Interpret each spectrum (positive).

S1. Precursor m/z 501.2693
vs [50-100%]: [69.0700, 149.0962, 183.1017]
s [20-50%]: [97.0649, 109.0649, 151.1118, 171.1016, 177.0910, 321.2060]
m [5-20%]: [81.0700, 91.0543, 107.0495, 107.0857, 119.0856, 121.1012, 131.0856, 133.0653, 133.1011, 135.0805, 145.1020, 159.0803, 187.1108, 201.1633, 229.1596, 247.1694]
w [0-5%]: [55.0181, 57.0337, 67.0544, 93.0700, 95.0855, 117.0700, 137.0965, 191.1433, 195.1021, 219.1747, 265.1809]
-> Likely formula C25H40O10 ([M+H]+, ion C25H41O10+). Confidence 0.92. RT 7.9 min.
Peak formulas, by exact mass: 69.0700: C5H9+ | 81.0700: C6H9+ | 91.0543: C7H7+ | 93.0700: C7H9+ | 97.0649: C6H9O+ | 107.0495: C7H7O+ | 107.0857: C8H11+ | 109.0649: C7H9O+ | 117.0700: C9H9+ | 119.0856: C9H11+ | 121.1012: C9H13+ | 131.0856: C10H11+ | 133.0653: C9H9O+ | 133.1011: C10H13+ | 135.0805: C9H11O+ | 137.0965: C9H13O+ | 145.1020: C11H13+ | 149.0962: C10H13O+ | 151.1118: C10H15O+ | 159.0803: C11H11O+ | 171.1016: C9H15O3+ | 177.0910: C11H13O2+ | 183.1017: C10H15O3+ | 195.1021: C11H15O3+ | 201.1633: C15H21+ | 219.1747: C15H23O+ | 229.1596: C16H21O+ | 247.1694: C16H23O2+ | 321.2060: C19H29O4+

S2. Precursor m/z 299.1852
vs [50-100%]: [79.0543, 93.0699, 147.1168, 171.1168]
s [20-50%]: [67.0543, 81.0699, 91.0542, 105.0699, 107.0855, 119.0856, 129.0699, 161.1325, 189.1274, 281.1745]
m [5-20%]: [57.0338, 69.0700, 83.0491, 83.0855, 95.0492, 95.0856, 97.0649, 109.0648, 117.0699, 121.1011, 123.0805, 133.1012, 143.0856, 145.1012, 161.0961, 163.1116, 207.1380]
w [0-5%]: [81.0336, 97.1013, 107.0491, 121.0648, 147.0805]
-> The ion is C16H27O5+. Confidence 0.99. RT 8.1 min.
Peak formulas, by exact mass: 57.0338: C3H5O+ | 67.0543: C5H7+ | 69.0700: C5H9+ | 79.0543: C6H7+ | 81.0336: C5H5O+ | 81.0699: C6H9+ | 83.0491: C5H7O+ | 83.0855: C6H11+ | 91.0542: C7H7+ | 93.0699: C7H9+ | 95.0492: C6H7O+ | 95.0856: C7H11+ | 97.0649: C6H9O+ | 97.1013: C7H13+ | 105.0699: C8H9+ | 107.0855: C8H11+ | 109.0648: C7H9O+ | 117.0699: C9H9+ | 119.0856: C9H11+ | 121.0648: C8H9O+ | 121.1011: C9H13+ | 123.0805: C8H11O+ | 129.0699: C10H9+ | 133.1012: C10H13+ | 143.0856: C11H11+ | 145.1012: C11H13+ | 147.0805: C10H11O+ | 147.1168: C11H15+ | 161.0961: C11H13O+ | 161.1325: C12H17+ | 163.1116: C11H15O+ | 171.1168: C13H15+ | 189.1274: C13H17O+ | 207.1380: C13H19O2+ | 281.1745: C16H25O4+

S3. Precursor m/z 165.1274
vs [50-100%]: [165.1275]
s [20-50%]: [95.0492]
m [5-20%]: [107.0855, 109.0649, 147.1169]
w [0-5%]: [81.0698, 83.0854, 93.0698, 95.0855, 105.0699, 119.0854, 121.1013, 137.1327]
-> Level 3: related to the [M+H]+ ion of Cashmeran, CC1C(C)(C)C2=C(C(=O)CCC2)C1(C)C, with -C3H6 (-42.0470 Da). So [M+H]+ of C11H16O. Treat the relationship as a lead only. RT 7.5 min.
Peak formulas, by exact mass: 81.0698: C6H9+ | 93.0698: C7H9+ | 95.0492: C6H7O+ | 95.0855: C7H11+ | 105.0699: C8H9+ | 107.0855: C8H11+ | 109.0649: C7H9O+ | 119.0854: C9H11+ | 121.1013: C9H13+ | 147.1169: C11H15+ | 165.1275: C11H17O+ (precursor)

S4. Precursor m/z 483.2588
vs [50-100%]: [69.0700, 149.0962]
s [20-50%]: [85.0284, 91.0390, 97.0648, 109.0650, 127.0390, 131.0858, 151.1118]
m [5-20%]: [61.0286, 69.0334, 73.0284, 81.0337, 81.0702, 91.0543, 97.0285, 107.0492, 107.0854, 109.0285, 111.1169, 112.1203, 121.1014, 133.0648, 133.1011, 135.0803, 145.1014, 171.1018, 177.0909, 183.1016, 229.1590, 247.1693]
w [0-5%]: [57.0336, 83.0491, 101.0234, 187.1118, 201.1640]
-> The ion is C25H39O9+. Confidence 0.98. RT 7.9 min.
Peak formulas, by exact mass: 61.0286: C2H5O2+ | 69.0334: C4H5O+ | 69.0700: C5H9+ | 73.0284: C3H5O2+ | 81.0337: C5H5O+ | 81.0702: C6H9+ | 85.0284: C4H5O2+ | 91.0390: C3H7O3+ | 91.0543: C7H7+ | 97.0285: C5H5O2+ | 97.0648: C6H9O+ | 107.0492: C7H7O+ | 107.0854: C8H11+ | 109.0285: C6H5O2+ | 109.0650: C7H9O+ | 111.1169: C8H15+ | 121.1014: C9H13+ | 127.0390: C6H7O3+ | 131.0858: C10H11+ | 133.0648: C9H9O+ | 133.1011: C10H13+ | 135.0803: C9H11O+ | 145.1014: C11H13+ | 149.0962: C10H13O+ | 151.1118: C10H15O+ | 171.1018: C9H15O3+ | 177.0909: C11H13O2+ | 183.1016: C10H15O3+ | 229.1590: C16H21O+ | 247.1693: C16H23O2+

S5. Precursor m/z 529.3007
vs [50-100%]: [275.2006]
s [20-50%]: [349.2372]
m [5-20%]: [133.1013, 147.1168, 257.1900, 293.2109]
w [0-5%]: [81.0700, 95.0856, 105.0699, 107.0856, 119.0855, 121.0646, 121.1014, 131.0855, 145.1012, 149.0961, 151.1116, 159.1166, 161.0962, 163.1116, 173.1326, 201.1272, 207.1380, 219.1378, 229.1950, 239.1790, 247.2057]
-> Likely formula C27H44O10 ([M+H]+, ion C27H45O10+). Confidence 0.97. RT 7.5 min.
Peak formulas, by exact mass: 133.1013: C10H13+ | 145.1012: C11H13+ | 147.1168: C11H15+ | 257.1900: C18H25O+ | 275.2006: C18H27O2+ | 293.2109: C18H29O3+ | 349.2372: C21H33O4+

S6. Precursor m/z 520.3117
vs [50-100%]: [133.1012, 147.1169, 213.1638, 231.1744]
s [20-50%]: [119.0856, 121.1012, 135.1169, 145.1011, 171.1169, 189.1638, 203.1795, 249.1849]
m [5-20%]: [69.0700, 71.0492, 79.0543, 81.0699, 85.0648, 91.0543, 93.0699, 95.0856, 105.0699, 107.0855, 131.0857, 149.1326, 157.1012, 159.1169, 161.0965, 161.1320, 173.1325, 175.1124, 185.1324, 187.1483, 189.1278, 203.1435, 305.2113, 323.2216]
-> Likely formula C25H42O10 ([M+NH4]+, ion C25H46NO10+). Confidence 0.99. RT 7.7 min.
Peak formulas, by exact mass: 69.0700: C5H9+ | 71.0492: C4H7O+ | 79.0543: C6H7+ | 81.0699: C6H9+ | 85.0648: C5H9O+ | 91.0543: C7H7+ | 93.0699: C7H9+ | 95.0856: C7H11+ | 105.0699: C8H9+ | 107.0855: C8H11+ | 119.0856: C9H11+ | 121.1012: C9H13+ | 131.0857: C10H11+ | 133.1012: C10H13+ | 135.1169: C10H15+ | 145.1011: C11H13+ | 147.1169: C11H15+ | 149.1326: C11H17+ | 157.1012: C12H13+ | 159.1169: C12H15+ | 161.0965: C11H13O+ | 161.1320: C12H17+ | 171.1169: C13H15+ | 173.1325: C13H17+ | 175.1124: C12H15O+ | 185.1324: C14H17+ | 187.1483: C14H19+ | 189.1278: C13H17O+ | 189.1638: C14H21+ | 203.1435: C14H19O+ | 203.1795: C15H23+ | 213.1638: C16H21+ | 231.1744: C16H23O+ | 249.1849: C16H25O2+ | 323.2216: C19H31O4+

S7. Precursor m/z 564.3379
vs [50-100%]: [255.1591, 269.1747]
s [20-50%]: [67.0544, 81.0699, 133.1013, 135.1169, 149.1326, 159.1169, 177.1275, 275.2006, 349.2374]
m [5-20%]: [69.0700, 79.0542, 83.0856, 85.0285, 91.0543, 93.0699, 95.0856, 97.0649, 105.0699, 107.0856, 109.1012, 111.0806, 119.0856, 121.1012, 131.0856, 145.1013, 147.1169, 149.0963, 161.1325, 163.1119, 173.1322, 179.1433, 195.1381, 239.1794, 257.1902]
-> Likely formula C27H46O11 ([M+NH4]+, ion C27H50NO11+). Confidence 0.93. RT 7.7 min.
Peak formulas, by exact mass: 67.0544: C5H7+ | 69.0700: C5H9+ | 79.0542: C6H7+ | 81.0699: C6H9+ | 83.0856: C6H11+ | 85.0285: C4H5O2+ | 91.0543: C7H7+ | 93.0699: C7H9+ | 95.0856: C7H11+ | 97.0649: C6H9O+ | 105.0699: C8H9+ | 107.0856: C8H11+ | 109.1012: C8H13+ | 111.0806: C7H11O+ | 119.0856: C9H11+ | 121.1012: C9H13+ | 131.0856: C10H11+ | 133.1013: C10H13+ | 135.1169: C10H15+ | 145.1013: C11H13+ | 147.1169: C11H15+ | 149.0963: C10H13O+ | 149.1326: C11H17+ | 159.1169: C12H15+ | 161.1325: C12H17+ | 163.1119: C11H15O+ | 173.1322: C13H17+ | 177.1275: C12H17O+ | 179.1433: C12H19O+ | 195.1381: C12H19O2+ | 239.1794: C18H23+ | 255.1591: C14H23O4+ | 257.1902: C18H25O+ | 269.1747: C15H25O4+ | 275.2006: C18H27O2+

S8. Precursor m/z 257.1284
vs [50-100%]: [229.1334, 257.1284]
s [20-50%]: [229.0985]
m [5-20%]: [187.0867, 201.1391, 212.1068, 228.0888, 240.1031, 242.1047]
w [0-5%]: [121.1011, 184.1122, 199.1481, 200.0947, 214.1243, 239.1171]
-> The ion is C15H17N2O2+. Confidence 1.00. RT 7.6 min.
Peak formulas, by exact mass: 184.1122: C13H14N+ | 187.0867: C11H11N2O+ | 201.1391: C13H17N2+ | 212.1068: C14H14NO+ | 228.0888: C13H12N2O2+• | 229.1334: C14H17N2O+ | 239.1171: C15H15N2O+ | 242.1047: C14H14N2O2+• | 257.1284: C15H17N2O2+ (precursor)

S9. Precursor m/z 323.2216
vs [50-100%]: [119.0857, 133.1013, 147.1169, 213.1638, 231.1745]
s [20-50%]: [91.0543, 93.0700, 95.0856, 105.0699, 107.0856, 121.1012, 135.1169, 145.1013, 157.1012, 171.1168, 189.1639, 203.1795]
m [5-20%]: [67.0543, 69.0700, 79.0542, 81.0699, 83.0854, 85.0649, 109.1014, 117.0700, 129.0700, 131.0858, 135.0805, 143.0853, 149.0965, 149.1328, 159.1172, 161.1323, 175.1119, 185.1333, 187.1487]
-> The ion is C19H31O4+. Confidence 1.00. RT 7.9 min.
Peak formulas, by exact mass: 67.0543: C5H7+ | 69.0700: C5H9+ | 79.0542: C6H7+ | 81.0699: C6H9+ | 83.0854: C6H11+ | 85.0649: C5H9O+ | 91.0543: C7H7+ | 93.0700: C7H9+ | 95.0856: C7H11+ | 105.0699: C8H9+ | 107.0856: C8H11+ | 109.1014: C8H13+ | 117.0700: C9H9+ | 119.0857: C9H11+ | 121.1012: C9H13+ | 129.0700: C10H9+ | 131.0858: C10H11+ | 133.1013: C10H13+ | 135.0805: C9H11O+ | 135.1169: C10H15+ | 143.0853: C11H11+ | 145.1013: C11H13+ | 147.1169: C11H15+ | 149.0965: C10H13O+ | 149.1328: C11H17+ | 157.1012: C12H13+ | 159.1172: C12H15+ | 161.1323: C12H17+ | 171.1168: C13H15+ | 175.1119: C12H15O+ | 187.1487: C14H19+ | 189.1639: C14H21+ | 203.1795: C15H23+ | 213.1638: C16H21+ | 231.1745: C16H23O+

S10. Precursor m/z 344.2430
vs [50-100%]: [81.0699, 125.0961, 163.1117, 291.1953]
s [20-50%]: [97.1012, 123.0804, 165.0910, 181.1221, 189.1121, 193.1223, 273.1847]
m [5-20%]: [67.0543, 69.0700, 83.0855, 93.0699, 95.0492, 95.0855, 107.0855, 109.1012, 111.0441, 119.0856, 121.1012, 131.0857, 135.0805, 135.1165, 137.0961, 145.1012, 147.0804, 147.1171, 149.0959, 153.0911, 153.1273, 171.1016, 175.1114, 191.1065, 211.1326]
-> Likely formula C18H30O5 ([M+NH4]+, ion C18H34NO5+). Confidence 0.99. RT 8.1 min.
Peak formulas, by exact mass: 67.0543: C5H7+ | 69.0700: C5H9+ | 81.0699: C6H9+ | 83.0855: C6H11+ | 93.0699: C7H9+ | 95.0492: C6H7O+ | 95.0855: C7H11+ | 97.1012: C7H13+ | 107.0855: C8H11+ | 109.1012: C8H13+ | 111.0441: C6H7O2+ | 119.0856: C9H11+ | 121.1012: C9H13+ | 123.0804: C8H11O+ | 125.0961: C8H13O+ | 131.0857: C10H11+ | 135.0805: C9H11O+ | 135.1165: C10H15+ | 137.0961: C9H13O+ | 145.1012: C11H13+ | 147.0804: C10H11O+ | 147.1171: C11H15+ | 149.0959: C10H13O+ | 153.0911: C9H13O2+ | 153.1273: C10H17O+ | 163.1117: C11H15O+ | 165.0910: C10H13O2+ | 171.1016: C9H15O3+ | 175.1114: C12H15O+ | 181.1221: C11H17O2+ | 189.1121: C9H17O4+ | 211.1326: C12H19O3+ | 273.1847: C18H25O2+ | 291.1953: C18H27O3+

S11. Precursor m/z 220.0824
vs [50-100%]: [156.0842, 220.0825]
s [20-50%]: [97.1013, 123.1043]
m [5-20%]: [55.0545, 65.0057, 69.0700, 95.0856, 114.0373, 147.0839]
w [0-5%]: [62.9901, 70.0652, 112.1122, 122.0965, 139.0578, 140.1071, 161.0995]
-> Putatively 7-Methylsulfinylheptyl isothiocyanate (C9H17NOS2, [M+H]+): CS(=O)CCCCCCCN=C=S. RT 7.8 min.
Peak formulas, by exact mass: 55.0545: C4H7+ | 65.0057: CH5OS+ | 69.0700: C5H9+ | 95.0856: C7H11+ | 97.1013: C7H13+ | 112.1122: C7H14N+ | 114.0373: C5H8NS+ (*CCCCN=C=S) | 122.0965: C8H12N+ | 147.0839: C7H15OS+ (*CCCCCCS(C)=O) | 156.0842: C8H14NS+ (*CCCCCCCN=C=S) | 220.0825: C9H18NOS2+ (precursor)

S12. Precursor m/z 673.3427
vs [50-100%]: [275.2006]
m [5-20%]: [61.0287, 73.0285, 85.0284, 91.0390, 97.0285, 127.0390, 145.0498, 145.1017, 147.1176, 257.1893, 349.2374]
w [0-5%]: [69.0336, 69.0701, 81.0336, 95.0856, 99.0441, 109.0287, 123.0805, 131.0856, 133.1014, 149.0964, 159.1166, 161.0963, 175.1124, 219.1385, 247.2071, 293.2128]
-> The ion is C33H53O14+. Confidence 0.99. RT 7.5 min.
Peak formulas, by exact mass: 61.0287: C2H5O2+ | 73.0285: C3H5O2+ | 85.0284: C4H5O2+ | 91.0390: C3H7O3+ | 97.0285: C5H5O2+ | 127.0390: C6H7O3+ | 145.0498: C6H9O4+ | 145.1017: C11H13+ | 147.1176: C11H15+ | 257.1893: C18H25O+ | 275.2006: C18H27O2+ | 349.2374: C21H33O4+

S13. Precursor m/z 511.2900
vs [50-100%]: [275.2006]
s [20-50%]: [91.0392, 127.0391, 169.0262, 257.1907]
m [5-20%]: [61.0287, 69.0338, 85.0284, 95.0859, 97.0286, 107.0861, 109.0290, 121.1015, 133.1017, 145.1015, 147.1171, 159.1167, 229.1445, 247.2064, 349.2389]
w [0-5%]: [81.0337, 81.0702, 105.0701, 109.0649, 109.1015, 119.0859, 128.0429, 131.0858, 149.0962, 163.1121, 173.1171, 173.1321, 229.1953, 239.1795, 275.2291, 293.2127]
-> The ion is C27H43O9+. Confidence 0.96. RT 7.5 min.
Peak formulas, by exact mass: 61.0287: C2H5O2+ | 69.0338: C4H5O+ | 81.0337: C5H5O+ | 81.0702: C6H9+ | 85.0284: C4H5O2+ | 91.0392: C3H7O3+ | 95.0859: C7H11+ | 97.0286: C5H5O2+ | 107.0861: C8H11+ | 109.0290: C6H5O2+ | 109.1015: C8H13+ | 121.1015: C9H13+ | 127.0391: C6H7O3+ | 131.0858: C10H11+ | 133.1017: C10H13+ | 145.1015: C11H13+ | 147.1171: C11H15+ | 159.1167: C12H15+ | 163.1121: C11H15O+ | 173.1171: C9H17O3+ | 173.1321: C13H17+ | 229.1445: C12H21O4+ | 239.1795: C18H23+ | 247.2064: C17H27O+ | 257.1907: C18H25O+ | 275.2006: C18H27O2+
Ranked candidates for C27H44O10 [M+H-H2O]+: CCC=CCC1C(=O)C=CC1CCCCCCCC(=O)OCC(O)COC1OC(CO)C(O)C(O)C1O, p=13% | not listed, p=87%

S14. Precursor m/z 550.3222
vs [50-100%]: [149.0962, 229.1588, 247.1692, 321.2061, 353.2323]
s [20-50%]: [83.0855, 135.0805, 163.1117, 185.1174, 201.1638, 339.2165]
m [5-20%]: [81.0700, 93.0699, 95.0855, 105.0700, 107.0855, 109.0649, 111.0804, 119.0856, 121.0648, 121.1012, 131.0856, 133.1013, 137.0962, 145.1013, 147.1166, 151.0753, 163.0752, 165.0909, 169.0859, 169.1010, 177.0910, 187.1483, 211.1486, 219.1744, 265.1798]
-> Likely formula C26H44O11 ([M+NH4]+, ion C26H48NO11+). Confidence 0.93. RT 8.0 min.
Peak formulas, by exact mass: 81.0700: C6H9+ | 83.0855: C6H11+ | 93.0699: C7H9+ | 95.0855: C7H11+ | 105.0700: C8H9+ | 107.0855: C8H11+ | 109.0649: C7H9O+ | 111.0804: C7H11O+ | 119.0856: C9H11+ | 121.0648: C8H9O+ | 121.1012: C9H13+ | 131.0856: C10H11+ | 133.1013: C10H13+ | 135.0805: C9H11O+ | 137.0962: C9H13O+ | 145.1013: C11H13+ | 147.1166: C11H15+ | 149.0962: C10H13O+ | 151.0753: C9H11O2+ | 163.0752: C10H11O2+ | 163.1117: C11H15O+ | 165.0909: C10H13O2+ | 169.0859: C9H13O3+ | 169.1010: C13H13+ | 177.0910: C11H13O2+ | 185.1174: C10H17O3+ | 187.1483: C14H19+ | 201.1638: C15H21+ | 211.1486: C16H19+ | 219.1744: C15H23O+ | 229.1588: C16H21O+ | 247.1692: C16H23O2+ | 265.1798: C16H25O3+ | 339.2165: C19H31O5+ | 353.2323: C20H33O5+

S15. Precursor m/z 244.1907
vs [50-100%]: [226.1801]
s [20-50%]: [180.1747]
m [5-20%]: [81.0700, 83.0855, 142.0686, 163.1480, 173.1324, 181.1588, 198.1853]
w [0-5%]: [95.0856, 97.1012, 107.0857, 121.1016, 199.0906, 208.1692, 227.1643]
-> Likely formula C13H25NO3 ([M+H]+, ion C13H26NO3+). Likely class: Fatty Acyls. Confidence 0.98. RT 7.6 min.
Peak formulas, by exact mass: 81.0700: C6H9+ | 83.0855: C6H11+ | 95.0856: C7H11+ | 163.1480: C12H19+ | 173.1324: C13H17+ | 180.1747: C12H22N+ | 181.1588: C12H21O+ | 198.1853: C12H24NO+ | 208.1692: C13H22NO+ | 226.1801: C13H24NO2+
Ranked candidates for C13H25NO3 [M+H]+: 13-amino-13-oxotridecanoic acid, NC(=O)CCCCCCCCCCCC(=O)O (in silico), p=21% | not listed, p=79%

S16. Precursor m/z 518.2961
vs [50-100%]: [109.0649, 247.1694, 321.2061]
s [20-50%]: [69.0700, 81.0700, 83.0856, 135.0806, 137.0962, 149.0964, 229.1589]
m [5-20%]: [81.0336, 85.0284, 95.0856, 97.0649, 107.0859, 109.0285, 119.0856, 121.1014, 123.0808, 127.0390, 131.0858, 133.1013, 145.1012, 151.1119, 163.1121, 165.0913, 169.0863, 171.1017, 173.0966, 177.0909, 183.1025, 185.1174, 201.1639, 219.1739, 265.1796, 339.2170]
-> Likely formula C25H40O10 ([M+NH4]+, ion C25H44NO10+). Confidence 0.98. RT 8.0 min.
Peak formulas, by exact mass: 69.0700: C5H9+ | 81.0336: C5H5O+ | 81.0700: C6H9+ | 83.0856: C6H11+ | 85.0284: C4H5O2+ | 95.0856: C7H11+ | 97.0649: C6H9O+ | 107.0859: C8H11+ | 109.0285: C6H5O2+ | 109.0649: C7H9O+ | 119.0856: C9H11+ | 121.1014: C9H13+ | 123.0808: C8H11O+ | 127.0390: C6H7O3+ | 131.0858: C10H11+ | 133.1013: C10H13+ | 135.0806: C9H11O+ | 137.0962: C9H13O+ | 145.1012: C11H13+ | 149.0964: C10H13O+ | 151.1119: C10H15O+ | 163.1121: C11H15O+ | 165.0913: C10H13O2+ | 169.0863: C9H13O3+ | 171.1017: C9H15O3+ | 173.0966: C12H13O+ | 177.0909: C11H13O2+ | 183.1025: C10H15O3+ | 185.1174: C10H17O3+ | 201.1639: C15H21+ | 219.1739: C15H23O+ | 229.1589: C16H21O+ | 247.1694: C16H23O2+ | 265.1796: C16H25O3+ | 321.2061: C19H29O4+ | 339.2170: C19H31O5+

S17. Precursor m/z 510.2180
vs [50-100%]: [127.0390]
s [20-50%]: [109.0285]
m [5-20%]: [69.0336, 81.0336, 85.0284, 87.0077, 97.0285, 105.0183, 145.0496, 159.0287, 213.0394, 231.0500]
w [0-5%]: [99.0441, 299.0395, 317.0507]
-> Likely formula C21H32O13 ([M+NH4]+, ion C21H36NO13+). Confidence 0.99. RT 7.8 min.
Peak formulas, by exact mass: 69.0336: C4H5O+ | 81.0336: C5H5O+ | 85.0284: C4H5O2+ | 87.0077: C3H3O3+ | 97.0285: C5H5O2+ | 99.0441: C5H7O2+ | 105.0183: C3H5O4+ | 109.0285: C6H5O2+ | 127.0390: C6H7O3+ | 145.0496: C6H9O4+ | 159.0287: C6H7O5+ | 213.0394: C9H9O6+ | 231.0500: C9H11O7+

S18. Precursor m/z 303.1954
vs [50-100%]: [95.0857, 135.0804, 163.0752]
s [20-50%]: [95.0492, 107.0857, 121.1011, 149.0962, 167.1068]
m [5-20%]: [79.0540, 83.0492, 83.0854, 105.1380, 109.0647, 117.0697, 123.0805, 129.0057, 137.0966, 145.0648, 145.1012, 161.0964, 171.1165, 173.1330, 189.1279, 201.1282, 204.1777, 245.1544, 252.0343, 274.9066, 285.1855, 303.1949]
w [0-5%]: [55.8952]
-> The ion is C19H27O3+. Confidence 1.00. RT 7.6 min.
Peak formulas, by exact mass: 79.0540: C6H7+ | 83.0492: C5H7O+ | 83.0854: C6H11+ | 95.0492: C6H7O+ | 95.0857: C7H11+ | 107.0857: C8H11+ | 109.0647: C7H9O+ | 117.0697: C9H9+ | 121.1011: C9H13+ | 123.0805: C8H11O+ | 135.0804: C9H11O+ | 137.0966: C9H13O+ | 145.0648: C10H9O+ | 145.1012: C11H13+ | 149.0962: C10H13O+ | 161.0964: C11H13O+ | 163.0752: C10H11O2+ | 167.1068: C10H15O2+ | 171.1165: C13H15+ | 173.1330: C13H17+ | 189.1279: C13H17O+ | 201.1282: C14H17O+ | 245.1544: C16H21O2+ | 285.1855: C19H25O2+ | 303.1949: C19H27O3+ (precursor)

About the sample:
Organism or sample type: Arabidopsis thaliana
Acquired on: Q Exactive
Sample: genotype: tt4-2 mutant
Study: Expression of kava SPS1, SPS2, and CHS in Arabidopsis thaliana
Tags: kava, Piper methysticum
